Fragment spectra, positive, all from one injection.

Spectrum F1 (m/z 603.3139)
86.0963;2544 [C5H12N+]
120.0807;3278 [C8H10N+]
127.0865;6650 [C6H11N2O+]
132.0654;3188 [C5H10NO3+]
155.0814;3571 [C7H11N2O2+]
172.1081;1509 [C7H14N3O2+]
195.1491;5390 [C11H19N2O+]
217.1337;2903 [C13H17N2O+]
223.1445;2739 [C12H19N2O2+]
274.1553;1218 [C15H20N3O2+]
284.1396;2539 [C16H18N3O2+]
302.1502;3579 [C16H20N3O3+]
331.1765;1434
359.1711;3449
370.2121;1274 [C21H28N3O3+]
444.2604;9999
472.2544;8583 [C24H34N5O5+]
603.3124;1052 [C29H43N6O8+ (precursor)]
Result: Likely formula C29H42N6O8 ([M+H]+, ion C29H43N6O8+). Class: Polypeptides. It comes off at 294 s.

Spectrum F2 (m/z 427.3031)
82.0650;749 [C5H8N+]
86.0963;9999 [C5H12N+]
98.0838;643
99.0916;9174 [C5H11N2+]
100.0756;641 [C5H10NO+]
124.0868;196
128.1069;617 [C7H14NO+]
141.1135;1680 [C6H13N4+]
142.0975;568 [C6H12N3O+]
167.1543;465 [C10H19N2+]
195.1492;1252 [C11H19N2O+]
212.1759;1948 [C11H22N3O+]
237.1712;458 [C12H21N4O+]
254.1978;183
269.1864;377 [C14H25N2O3+]
367.2704;3037 [C19H35N4O3+ loss of CH4N2O]
409.2921;9442 [C20H37N6O3+ loss of H2O]
427.3029;1999 [C20H39N6O4+ (precursor)]
Result: Level 2: leupeptin | C20H38N6O4 | [M+H]+ | CC(=O)NC(CC(C)C)C(=O)NC(CC(C)C)C(=O)NC(C=O)CCCN=C(N)N Stereochemistry is not determined. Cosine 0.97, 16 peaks. It comes off at 296 s.

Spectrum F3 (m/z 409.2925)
70.0650;221
82.0650;939 [C5H8N+]
86.0963;9999 [C5H12N+]
97.0758;287
98.0837;905
99.0915;9174 [C5H11N2+]
124.0868;151 [C6H10N3+]
128.1069;821 [C7H14NO+]
141.1134;2059 [C6H13N4+]
151.0978;194
156.1018;193 [C8H14NO2+]
167.1543;596 [C10H19N2+]
195.1491;1207 [C11H19N2O+]
212.1759;1261 [C11H22N3O+]
254.1973;153
269.1853;200 [C14H25N2O3+]
367.2706;644 [C19H35N4O3+ loss of CH2N2]
409.2929;2939 [C20H37N6O3+ (precursor)]
Result: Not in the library, but it fragments like leupeptin (CC(=O)NC(CC(C)C)C(=O)NC(CC(C)C)C(=O)NC(C=O)CCCN=C(N)N) offset by -18.0106 = -H2O. That gives C20H37N6O3+. Suggests water lost: an anhydro form, or an in-source dehydration ion of the same compound. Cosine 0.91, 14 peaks. May be an in-source fragment of F2. It comes off at 296 s.

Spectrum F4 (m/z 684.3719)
86.0961;2341 [C5H12N+]
127.0864;6586 [C6H11N2O+]
155.0813;9999 [C7H11N2O2+]
183.1493;9145 [C10H19N2O+]
229.1552;1166 [C11H21N2O3+]
240.1712;1754 [C12H22N3O2+]
252.1346;2470 [C12H18N3O3+]
263.1395;6650 [C14H19N2O3+]
268.1661;1526 [C13H22N3O3+]
284.1617;1770
320.1614;5439
337.2245;8319 [C17H29N4O3+]
365.2194;3957 [C18H29N4O4+]
383.2306;1289
394.2468;2856
422.2413;4585
530.2986;2595 [C27H40N5O6+]
684.3723;8993 [C34H50N7O8+ (precursor)]
Result: Likely formula C34H49N7O8 ([M+H]+, ion C34H50N7O8+). It comes off at 297 s.
Candidates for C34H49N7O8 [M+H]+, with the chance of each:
- CC(C)CC(NC(=O)C1CCCN1C(=O)CNC(=O)C1CCCN1)C(=O)NCC(=O)N1CCCC1C(=O)NC(Cc1ccccc1)C(=O)O (in silico) (0.06)
- CCC(C)C(NC(=O)C1CCCN1C(=O)CNC(=O)C1CCCN1)C(=O)NCC(=O)N1CCCC1C(=O)NC(Cc1ccccc1)C(=O)O (in silico) (0.06)
- none of these (0.88)

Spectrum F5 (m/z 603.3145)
84.0813;2136 [C5H10N+]
86.0969;3857 [C5H12N+]
110.0720;5092 [C5H8N3+]
120.0816;3781 [C8H10N+]
127.0875;7904 [C6H11N2O+]
132.0666;3632 [C5H10NO3+]
155.0827;4592
195.1509;5039
217.1357;2795
223.1566;5629 [C13H21NO2+•]
224.1607;3091 [C8H22N3O4+]
251.1527;4079 [C14H21NO3+•]
252.1558;2563 [C9H22N3O5+]
284.1426;2417 [C21H18N+]
302.1538;3049 [C21H20NO+]
359.1754;3676
444.2656;9999 [C28H34N3O2+]
472.2606;8280
Result: Likely formula C29H42N6O8 ([M+H]+, ion C29H43N6O8+). Class: Polypeptides. It comes off at 298 s.

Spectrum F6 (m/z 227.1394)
58.0651;161
68.0494;2632 [C4H6N+]
69.0698;469
70.0650;627
72.0443;463
80.0494;138
86.0600;3767 [C4H8NO+]
86.0963;9999 [C5H12N+]
98.0964;270
114.0550;1025 [C5H8NO2+]
114.0914;710 [C6H12NO+]
124.1121;207
136.1123;279 [C9H14N+ loss of C2H5NO3]
153.1388;449 [C9H17N2+ loss of C2H2O3]
154.1593;469
181.1341;328 [C10H17N2O+ loss of CH2O2]
182.1545;263
227.1398;732 [C11H19N2O3+ (precursor)]
Result: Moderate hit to cyclo(L-Leu-L-4-Hyp), CC(C)CC1NC(=O)C2CC(O)CN2C1=O; C11H18N2O3 as [M+H]+. The formula is firmer than the structure. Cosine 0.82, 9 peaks. It comes off at 298 s.

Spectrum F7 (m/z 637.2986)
86.0599;3281 [C4H8NO+]
86.0963;2673 [C5H12N+]
120.0806;9999 [C8H10N+]
127.0864;8769 [C6H11N2O+]
132.0654;5073 [C5H10NO3+]
155.0813;4755 [C7H11N2O2+]
171.0764;5771 [C7H11N2O3+]
217.1339;3659 [C13H17N2O+]
229.1334;4633 [C14H17N2O+]
257.1287;2315 [C15H17N2O2+]
263.1389;2441 [C14H19N2O3+]
284.1395;2568 [C16H18N3O2+]
302.1502;3232 [C16H20N3O3+]
318.1449;3696 [C16H20N3O4+]
359.1708;3076
433.2100;2408
478.2437;7597
506.2384;6708 [C27H32N5O5+]
Result: Likely formula C32H40N6O8 ([M+H]+, ion C32H41N6O8+). Class: Polypeptides. It comes off at 299 s.
Candidates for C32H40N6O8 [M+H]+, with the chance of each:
- NCC(=O)N1CCCC1C(=O)NC(Cc1ccccc1)C(=O)NCC(=O)NC(Cc1ccccc1)C(=O)N1CC(O)CC1C(=O)O (in silico) (0.12)
- none of these (0.88)

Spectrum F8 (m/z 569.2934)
84.0807;1793 [C5H10N+]
86.0600;2717 [C4H8NO+]
86.0963;6825 [C5H12N+]
143.0814;2673 [C6H11N2O2+]
143.1178;964 [C7H15N2O+]
171.0764;9999 [C7H11N2O3+]
188.1029;2888 [C7H14N3O3+]
211.1805;999 [C12H23N2O+]
241.1182;952 [C11H17N2O4+]
256.1656;3554 [C12H22N3O3+]
284.1608;4025 [C13H22N3O4+]
343.1245;1107 [C13H19N4O7+]
354.2022;1248 [C17H28N3O5+]
399.1876;1638 [C17H27N4O7+]
428.2145;1628 [C18H30N5O7+]
456.2085;3147 [C19H30N5O8+]
541.2964;2951 [C24H41N6O8+ loss of CO]
569.2908;2068 [C25H41N6O9+ (precursor)]
Result: Likely formula C25H40N6O9 ([M+H]+, ion C25H41N6O9+). It comes off at 299 s.

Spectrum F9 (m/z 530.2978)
72.0808;500 [C4H10N+]
86.0965;1327 [C5H12N+]
116.0707;392
120.0809;1295 [C8H10N+]
127.0867;3010 [C6H11N2O+]
144.0810;351
155.0817;1764 [C7H11N2O2+]
171.0920;389
173.1291;278
183.1496;619 [C10H19N2O+]
211.1446;261
217.1340;375
229.1552;9999 [C11H21N2O3+]
263.1396;414 [C14H19N2O3+]
268.1665;453 [C13H22N3O3+]
284.1401;370
302.1509;654 [C16H20N3O3+]
376.2242;368
Result: Likely formula C27H39N5O6 ([M+H]+, ion C27H40N5O6+). It comes off at 300 s.
Candidates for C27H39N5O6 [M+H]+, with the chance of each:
- CCC(C)C(NC(=O)C1CCCN1C(=O)C(Cc1ccccc1)NC(=O)C1CCCN1C(=O)CN)C(=O)O (0.49)
- CC(C)CC(NC(=O)C1CCCN1C(=O)C(Cc1ccccc1)NC(=O)C1CCCN1C(=O)CN)C(=O)O (0.21)
- none of these (0.30)

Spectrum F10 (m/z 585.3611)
84.0807;1147 [C5H10N+]
86.0600;4824 [C4H8NO+]
86.0964;5864 [C5H12N+]
143.0816;2142 [C6H11N2O2+]
143.1180;1992 [C7H15N2O+]
159.0918;781 [C10H11N2+]
170.0604;699 [C11H8NO+]
171.0766;8046 [C7H11N2O3+]
171.1129;735 [C8H15N2O2+]
188.1032;774 [C7H14N3O3+]
210.0919;671 [C14H12NO+]
229.1553;879 [C11H21N2O3+]
245.1863;1048 [C12H25N2O3+]
256.1658;695 [C12H22N3O3+]
284.1613;3820 [C13H22N3O4+]
302.1720;9999 [C13H24N3O5+]
415.2562;6362 [C19H35N4O6+]
454.2686;795
Result: Likely formula C27H48N6O8 ([M+H]+, ion C27H49N6O8+). It comes off at 301 s.

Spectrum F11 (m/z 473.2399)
70.0651;5527 [C4H8N+]
72.0807;7939 [C4H10N+]
84.0807;9999 [C5H10N+]
86.0964;1180 [C5H12N+]
89.1073;2966 [C4H13N2+]
99.0916;525 [C5H11N2+]
120.0808;867 [C8H10N+]
183.1493;1473 [C10H19N2O+]
204.1020;2671 [C12H14NO2+]
211.1442;927 [C11H19N2O2+]
217.1339;1284 [C13H17N2O+]
229.1550;1263 [C11H21N2O3+]
245.1288;537 [C14H17N2O2+]
263.1392;3476 [C14H19N2O3+]
326.2077;550 [C16H28N3O4+]
337.2235;1075 [C17H29N4O3+]
385.1395;574 [C20H21N2O6+ loss of C4H12N2]
473.2391;652 [C24H33N4O6+ (precursor)]
Result: Likely formula C24H32N4O6 ([M+H]+, ion C24H33N4O6+). Class: Benzene and substituted derivatives. It comes off at 303 s.
Candidates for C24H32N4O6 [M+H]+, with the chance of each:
- NCCCCNC(=O)C(CCCCNC(=O)c1ccccc1O)NC(=O)c1cccc(O)c1O (in silico) (0.16)
- NCCCCNC(=O)C(CCCCNC(=O)c1cccc(O)c1O)NC(=O)c1ccccc1O (in silico) (0.05)
- none of these (0.79)

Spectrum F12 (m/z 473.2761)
70.0652;9999 [C4H8N+]
72.0808;4948 [C4H10N+]
84.0808;6010 [C5H10N+]
86.0965;1848 [C5H12N+]
89.1074;1449 [C4H13N2+]
99.0918;799 [C5H11N2+]
116.0707;1137 [C5H10NO2+]
120.0809;1941 [C8H10N+]
126.1278;690 [C8H16N+]
181.1340;1183 [C10H17N2O+]
183.1496;2153 [C10H19N2O+]
204.1023;1492 [C12H14NO2+]
211.1445;1745 [C11H19N2O2+]
217.1341;2883 [C13H17N2O+]
229.1553;2380 [C11H21N2O3+]
245.1290;1232 [C14H17N2O2+]
263.1395;5122 [C14H19N2O3+]
326.2081;1326 [C16H28N3O4+]
Result: Likely formula C25H36N4O5 ([M+H]+, ion C25H37N4O5+). Class: Polypeptides. It comes off at 303 s.
Candidates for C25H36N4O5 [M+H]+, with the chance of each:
- CCC(C)C(N)C(=O)N1CCCC1C(=O)N1CCCC1C(=O)NC(Cc1ccccc1)C(=O)O (in silico) (0.12)
- CC(C)CC(N)C(=O)N1CCCC1C(=O)N1CCCC1C(=O)NC(Cc1ccccc1)C(=O)O (in silico) (0.06)
- none of these (0.82)

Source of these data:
Species: Burkholderia
Mass spectrometer: Orbitrap ID-X
Medium: 2S4G
Method: Orbitrap ID-X LC-MS/MS
Extract: butanol
Title: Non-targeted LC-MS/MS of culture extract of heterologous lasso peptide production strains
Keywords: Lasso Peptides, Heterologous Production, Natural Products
